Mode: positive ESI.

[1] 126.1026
m_z = 56.0499; I = 0.02
m_z = 81.0449; I = 0.97; id = C4H5N2+ (C2H7N lost)
m_z = 83.0605; I = 0.11; id = C4H7N2+ (C2H5N lost)
m_z = 96.0682; I = 0.18
m_z = 97.0049; I = 0.06
m_z = 97.0761; I = 0.14; id = C5H9N2+ (CH3N lost)
m_z = 98.9841; I = 0.04
m_z = 99.0553; I = 0.02
m_z = 108.0113; I = 0.06
m_z = 108.0556; I = 0.08
m_z = 109.0049; I = 0.50
m_z = 109.0396; I = 0.18
m_z = 109.0760; I = 0.56; id = C6H9N2+ (NH3 lost)
m_z = 110.0794; I = 0.02
m_z = 126.1024; I = 1.00; id = precursor
Identity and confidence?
Likely formula C6H11N3 ([M+H]+, ion C6H12N3+). Observed at 0.3 min.
Ranked candidates for C6H11N3 [M+H]+: 1-Methylhistamine, Cn1cnc(CCN)c1 43% | something else 57%

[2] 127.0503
m_z = 54.0344; I = 0.01; id = C3H4N+ (C2H3NO2 lost)
m_z = 56.0500; I = 0.01; id = C3H6N+ (C2HNO2 lost)
m_z = 81.0449; I = 0.05; id = C4H5N2+ (CH2O2 lost)
m_z = 82.0289; I = 0.02; id = C4H4NO+ (CH3NO lost)
m_z = 83.0605; I = 0.01
m_z = 84.0445; I = 0.09; id = C4H6NO+ (HNCO lost)
m_z = 96.0683; I = 0.01
m_z = 97.0763; I = 0.01
m_z = 109.0052; I = 0.01
m_z = 109.0397; I = 0.09; id = C5H5N2O+ (H2O lost)
m_z = 109.0761; I = 0.04
m_z = 110.0237; I = 0.32; id = C5H4NO2+ (NH3 lost)
m_z = 111.0271; I = 0.01
m_z = 127.0502; I = 1.00; id = precursor
Which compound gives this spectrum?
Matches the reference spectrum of Thymine. Formula C5H6N2O2, ion [M+H]+, structure Cc1cnc(O)nc1O. Class: Organoheterocyclic compounds / Diazines. Observed at 0.4 min.

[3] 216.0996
m_z = 58.0657; I = 0.03
m_z = 84.9599; I = 0.03
m_z = 157.0263; I = 1.00; id = C8H6NaO2+ (C3H9N lost)
m_z = 158.0299; I = 0.03
m_z = 192.9485; I = 0.03
m_z = 192.9648; I = 0.12
m_z = 198.9794; I = 0.06
m_z = 216.0993; I = 0.06; id = precursor
Annotation?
Composition C11H15NNaO2+; not identified further. Another ion of the same compound would help confirm this. Observed at 0.4 min.

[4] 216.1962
m_z = 57.0704; I = 0.01; id = C4H9+
m_z = 76.0760; I = 0.33; id = C3H10NO+
m_z = 81.0702; I = 0.01; id = C6H9+
m_z = 83.0857; I = 0.01; id = C6H11+
m_z = 84.0809; I = 0.02; id = C5H10N+
m_z = 85.0649; I = 0.04; id = C5H9O+
m_z = 116.1071; I = 0.64; id = C6H14NO+
m_z = 117.1105; I = 0.01
m_z = 123.1169; I = 0.03; id = C9H15+ (C3H11NO2 lost)
m_z = 151.9379; I = 0.01
m_z = 157.0262; I = 0.08
m_z = 160.1335; I = 0.01
m_z = 216.1961; I = 1.00; id = precursor
What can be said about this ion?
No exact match. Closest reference: 4-Hydroxy-1-(2-hydroxyethyl)-2,2,6,6-tetramethylpiperidine, CC1(C)CC(O)CC(C)(C)N1CCO ([M+H]+ 202.1802), shifted by +14.0157 (+CH2). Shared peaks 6, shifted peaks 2. Ion C12H26NO2+, neutral C12H25NO2. The link is tentative. Observed at 0.5 min.

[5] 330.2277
m_z = 76.0760; I = 0.06; id = C3H10NO+
m_z = 81.0705; I = 0.06; id = C6H9+
m_z = 112.0139; I = 0.04
m_z = 116.1071; I = 1.00; id = C6H14NO+
m_z = 123.1172; I = 0.30; id = C9H15+
m_z = 330.2276; I = 0.42; id = precursor
What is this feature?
Likely formula C17H31NO5 ([M+H]+, ion C17H32NO5+). Likely class: Fatty Acyls. Observed at 2.6 min.
Ranked candidates for C17H31NO5 [M+H]+: COCCN1C(C)(C)CC(OC(=O)CCCC(=O)O)CC1(C)C (in silico) 9% | COCCN1C(C)(C)CC(OC(=O)CCC(=O)OC)CC1(C)C (in silico) 6% | something else 85%

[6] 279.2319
m_z = 57.0705; I = 0.28; id = C4H9+
m_z = 60.0419; I = 0.05
m_z = 61.9572; I = 0.06
m_z = 67.0546; I = 0.43; id = C5H7+
m_z = 69.0702; I = 0.15; id = C5H9+
m_z = 79.0544; I = 0.13; id = C6H7+
m_z = 81.0701; I = 0.74; id = C6H9+
m_z = 82.8947; I = 0.07
m_z = 85.1014; I = 0.15; id = C6H13+
m_z = 92.9767; I = 0.07
m_z = 93.0701; I = 0.10; id = C7H9+
m_z = 95.0856; I = 0.63; id = C7H11+
m_z = 109.1012; I = 0.42; id = C8H13+
m_z = 113.0959; I = 0.32; id = C7H13O+
m_z = 121.1011; I = 0.11; id = C9H13+
m_z = 123.1168; I = 0.16; id = C9H15+
m_z = 125.0970; I = 0.07; id = C8H13O+
m_z = 133.1012; I = 0.15; id = C10H13+
m_z = 135.1170; I = 0.10; id = C10H15+
m_z = 137.1330; I = 0.09; id = C10H17+
m_z = 261.2225; I = 0.09; id = C18H29O+ (H2O lost)
m_z = 279.2312; I = 1.00; id = precursor
Which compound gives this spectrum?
Composition C18H31O2+; not identified further. Likely class: Fatty Acyls. Observed at 5.1 min.

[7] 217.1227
m_z = 61.0645; I = 0.07; id = C3H9O+
m_z = 66.0912; I = 0.07
m_z = 67.0545; I = 0.10; id = C5H7+
m_z = 76.9597; I = 0.07
m_z = 95.0491; I = 0.19; id = C6H7O+
m_z = 110.9251; I = 0.08
m_z = 135.0811; I = 0.09; id = C9H11O+ (C5H6O lost)
m_z = 135.9267; I = 0.12
m_z = 153.9370; I = 0.13
m_z = 161.0965; I = 0.21; id = C11H13O+ (C3H4O lost)
m_z = 189.0914; I = 0.13; id = C12H13O2+ (C2H4 lost)
m_z = 189.1268; I = 0.11; id = C13H17O+ (CO lost)
m_z = 217.1233; I = 1.00; id = precursor
Annotation?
Composition C14H17O2+; not identified further. Observed at 5.5 min.

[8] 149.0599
m_z = 105.0336; I = 0.94; id = C7H5O+ (C2H4O lost)
m_z = 106.0369; I = 0.03
m_z = 107.9599; I = 0.03
m_z = 108.0556; I = 0.02
m_z = 121.0280; I = 0.17; id = C7H5O2+ (C2H4 lost)
m_z = 130.0289; I = 0.03
m_z = 149.0599; I = 1.00; id = precursor
Identity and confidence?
Composition C9H9O2+; not identified further. Observed at 5.8 min.
Ranked candidates: 2-Hydroxyethyl benzoate, O=C(OCCO)c1ccccc1 as [M+H-H2O]+ 22% | Vinyl benzoate, C=COC(=O)c1ccccc1 as [M+H]+ 5% | Cinnamic acid, O=C(O)C=Cc1ccccc1 as [M+H]+ 4% | something else 69%

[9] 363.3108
m_z = 57.0702; I = 0.13; id = C4H9+
m_z = 61.0114; I = 0.05
m_z = 71.0858; I = 0.26; id = C5H11+
m_z = 85.1013; I = 0.15; id = C6H13+
m_z = 89.0598; I = 1.00
m_z = 104.9700; I = 0.07
m_z = 112.8991; I = 0.05
m_z = 133.0858; I = 0.35
m_z = 163.0114; I = 0.06
m_z = 195.1233; I = 0.12; id = C8H19O5+
m_z = 268.1350; I = 0.06
m_z = 357.7845; I = 0.06
Annotation?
[M+H]+ of C20H42O5. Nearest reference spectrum 3,6,9,12-Tetraoxatetracosan-1-ol, CCCCCCCCCCCCOCCOCCOCCOCCO; the fit is partial, so an isomer is as likely. The spectrum does not place double bonds or branches. Observed at 7.2 min.

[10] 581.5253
m_z = 54.9325; I = 0.07
m_z = 62.9871; I = 0.05
m_z = 143.9220; I = 0.07
m_z = 172.2116; I = 0.07
m_z = 193.2448; I = 0.07
m_z = 279.2784; I = 0.26
m_z = 280.2641; I = 0.98; id = C18H34NO+
m_z = 281.2960; I = 0.30; id = C18H37N2+
m_z = 282.2787; I = 1.00; id = C18H36NO+
m_z = 299.3058; I = 0.14; id = C18H39N2O+
m_z = 535.5214; I = 0.08; id = C34H67N2O2+ (CH2O2 lost)
Which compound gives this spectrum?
Tentative composition C35H69N2O4+. Observed at 9.6 min.

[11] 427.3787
m_z = 57.0704; I = 0.14; id = C4H9+
m_z = 71.0858; I = 0.26; id = C5H11+
m_z = 108.9208; I = 0.07
m_z = 121.1013; I = 0.12; id = C9H13+
m_z = 139.1118; I = 0.36; id = C9H15O+
m_z = 185.1167; I = 0.07; id = C10H17O3+
m_z = 203.1277; I = 1.00; id = C10H19O4+
Best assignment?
Likely formula C26H50O4 ([M+H]+, ion C26H51O4+). Likely class: Fatty Acyls. Observed at 9.7 min.
Ranked candidates for C26H50O4 [M+H]+: bis (2ethylhexyl) sebacate, CCCCC(CC)COC(=O)CCCCCCCCC(=O)OCC(CC)CCCC 30% | Dioctyl sebacate, CCCCCCCCOC(=O)CCCCCCCCC(=O)OCCCCCCCC 15% | bis(6-methylheptyl) decanedioate, CC(C)CCCCCOC(=O)CCCCCCCCC(=O)OCCCCCC(C)C 5% | bis(2,2,4-trimethylpentyl) decanedioate, CC(C)CC(C)(C)COC(=O)CCCCCCCCC(=O)OCC(C)(C)CC(C)C 3% | something else 47%

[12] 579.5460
m_z = 57.8985; I = 0.04
m_z = 95.0855; I = 0.05; id = C7H11+
m_z = 148.1911; I = 0.04
m_z = 277.0682; I = 0.06
m_z = 281.2956; I = 0.21; id = C18H37N2+
m_z = 282.2787; I = 1.00; id = C18H36NO+
m_z = 283.2840; I = 0.11
m_z = 296.2579; I = 0.06; id = C18H34NO2+
m_z = 299.3054; I = 0.12; id = C18H39N2O+
m_z = 310.3085; I = 0.06
m_z = 323.3060; I = 0.49; id = C20H39N2O+
m_z = 324.2889; I = 0.66; id = C20H38NO2+
m_z = 325.2924; I = 0.06
m_z = 375.2108; I = 0.06
m_z = 579.5466; I = 0.08; id = precursor
Best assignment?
Likely formula C36H70N2O3 ([M+H]+, ion C36H71N2O3+). Likely class: Fatty Acyls. Observed at 9.7 min.
Ranked candidates for C36H70N2O3 [M+H]+: CCCCCCCCCCCCCCCC(=O)NCCN(C(C)=O)C(=O)CCCCCCCCCCCCCCC (in silico) 22% | something else 78%

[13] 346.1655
m_z = 57.0704; I = 0.07; id = C4H9+
m_z = 71.0859; I = 0.10; id = C5H11+
m_z = 113.1325; I = 0.04; id = C8H17+
m_z = 165.0183; I = 0.03
m_z = 193.0132; I = 1.00; id = C9H5O5+
m_z = 194.0161; I = 0.04
m_z = 305.1378; I = 0.31; id = C17H21O5+ (C2H3N lost)
m_z = 306.1424; I = 0.03
What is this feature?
Level 4: C19H24NO5+. Observed at 10.2 min.

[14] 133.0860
m_z = 74.0755; I = 0.02
m_z = 85.0288; I = 0.02
m_z = 89.0020; I = 0.18
m_z = 89.0597; I = 1.00; id = C4H9O2+ (C2H4O lost)
m_z = 90.0012; I = 0.03
m_z = 91.0544; I = 0.04
m_z = 98.0072; I = 0.05
m_z = 105.0697; I = 0.08
m_z = 133.0852; I = 0.05; id = precursor
Identity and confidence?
Composition C6H13O3+; not identified further. May be an in-source fragment. Observed at 11.7 min.

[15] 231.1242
m_z = 82.0653; I = 0.04; id = C5H8N+
m_z = 85.0394; I = 0.02; id = C3H5N2O+
m_z = 107.0608; I = 0.18; id = C6H7N2+
m_z = 121.0764; I = 0.03; id = C7H9N2+
m_z = 147.0920; I = 0.03; id = C9H11N2+ (C3H4N2O lost)
m_z = 148.0869; I = 0.46; id = C8H10N3+ (C4H5NO lost)
m_z = 149.0709; I = 0.16; id = C8H9N2O+ (C4H6N2 lost)
m_z = 149.0914; I = 0.05
m_z = 150.0666; I = 0.14; id = C7H8N3O+ (C5H7N lost)
m_z = 150.0780; I = 0.12; id = C8H10N2O+•
m_z = 172.0876; I = 0.04; id = C10H10N3+ (C2H5NO lost)
m_z = 188.0803; I = 0.03
m_z = 188.0950; I = 0.03
m_z = 188.1192; I = 0.05; id = C11H14N3+ (HNCO lost)
m_z = 189.0775; I = 0.03; id = C9H9N4O+ (C3H6 lost)
m_z = 189.1133; I = 0.25; id = C10H13N4+ (C2H2O lost)
m_z = 190.0976; I = 0.13; id = C10H12N3O+ (C2H3N lost)
m_z = 190.1119; I = 0.06
m_z = 191.0936; I = 0.03; id = C9H11N4O+ (C3H4 lost)
m_z = 203.0931; I = 0.05; id = C10H11N4O+ (C2H4 lost)
m_z = 214.0985; I = 0.04; id = C12H12N3O+ (NH3 lost)
m_z = 231.1238; I = 1.00; id = precursor
Best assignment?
Likely formula C12H14N4O ([M+H]+, ion C12H15N4O+). Observed at 11.7 min.

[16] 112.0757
m_z = 56.0500; I = 0.01
m_z = 59.0609; I = 0.02
m_z = 67.0546; I = 0.01
m_z = 68.0498; I = 0.03; id = C4H6N+ (C2H4O lost)
m_z = 69.0451; I = 0.09
m_z = 69.0702; I = 0.02; id = C5H9+ (HNCO lost)
m_z = 70.0291; I = 0.37; id = C3H4NO+ (C3H6 lost)
m_z = 70.0402; I = 0.09
m_z = 70.0655; I = 0.28; id = C4H8N+ (C2H2O lost)
m_z = 71.0323; I = 0.03
m_z = 71.0495; I = 0.04; id = C4H7O+ (C2H3N lost)
m_z = 71.0606; I = 0.02
m_z = 83.0605; I = 0.18
m_z = 84.0447; I = 0.06; id = C4H6NO+ (C2H4 lost)
m_z = 84.0557; I = 0.04
m_z = 84.0637; I = 0.02
m_z = 84.0809; I = 0.02; id = C5H10N+ (CO lost)
m_z = 93.0450; I = 0.01
m_z = 94.0651; I = 0.02; id = C6H8N+ (H2O lost)
m_z = 95.0492; I = 0.01
m_z = 96.0444; I = 0.02; id = C5H6NO+ (CH4 lost)
m_z = 112.0758; I = 1.00; id = precursor
What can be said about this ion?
Likely formula C6H9NO ([M+H]+, ion C6H10NO+). Observed at 11.7 min.
Ranked candidates for C6H9NO [M+H]+: N-Vinyl-2-pyrrolidone, C=CN1CCCC1=O 8% | 2-methyl-3,5-dihydro-2H-pyridin-4-one, CC1CC(=O)CC=N1 5% | Cc1nc(C)c(C)o1 4% | 4-[(E)-prop-1-enyl]azetidin-2-one, CC=CC1CC(=O)N1 3% | something else 80%

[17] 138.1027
m_z = 56.0500; I = 0.02; id = C3H6N+ (C4H6N2 lost)
m_z = 57.0452; I = 0.03; id = C2H5N2+ (C5H7N lost)
m_z = 69.0450; I = 0.01; id = C3H5N2+ (C4H7N lost)
m_z = 70.0654; I = 0.01; id = C4H8N+ (C3H4N2 lost)
m_z = 72.9374; I = 0.01
m_z = 80.0497; I = 0.01; id = C5H6N+ (C2H6N2 lost)
m_z = 83.0604; I = 0.01; id = C4H7N2+ (C3H5N lost)
m_z = 94.0652; I = 0.01; id = C6H8N+ (CH4N2 lost)
m_z = 95.0604; I = 0.01; id = C5H7N2+ (C2H5N lost)
m_z = 96.0685; I = 0.01
m_z = 96.0808; I = 0.02; id = C6H10N+ (CH2N2 lost)
m_z = 97.0395; I = 0.01
m_z = 97.0761; I = 0.07; id = C5H9N2+ (C2H3N lost)
m_z = 98.0602; I = 0.01
m_z = 98.0713; I = 0.01; id = C4H8N3+ (C3H4 lost)
m_z = 98.0964; I = 0.02; id = C6H12N+ (CN2 lost)
m_z = 110.0716; I = 0.01; id = C5H8N3+ (C2H4 lost)
m_z = 113.9638; I = 0.01
m_z = 121.0760; I = 0.03; id = C7H9N2+ (NH3 lost)
m_z = 122.0965; I = 0.01
m_z = 123.0790; I = 0.01
m_z = 138.1024; I = 1.00; id = precursor
What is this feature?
Composition C7H12N3+; not identified further. Observed at 11.8 min.

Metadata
MS platform: Q Exactive
Sample metadata: material: Sigma chemical standard mixture; method: C18 reversed-phase UHPLC, Q Exactive, LC-MS/MS; run type: standard
Dataset: ONR - Primary - Standards
Tags: metabolomics, ONR, SEED, Standards
MassIVE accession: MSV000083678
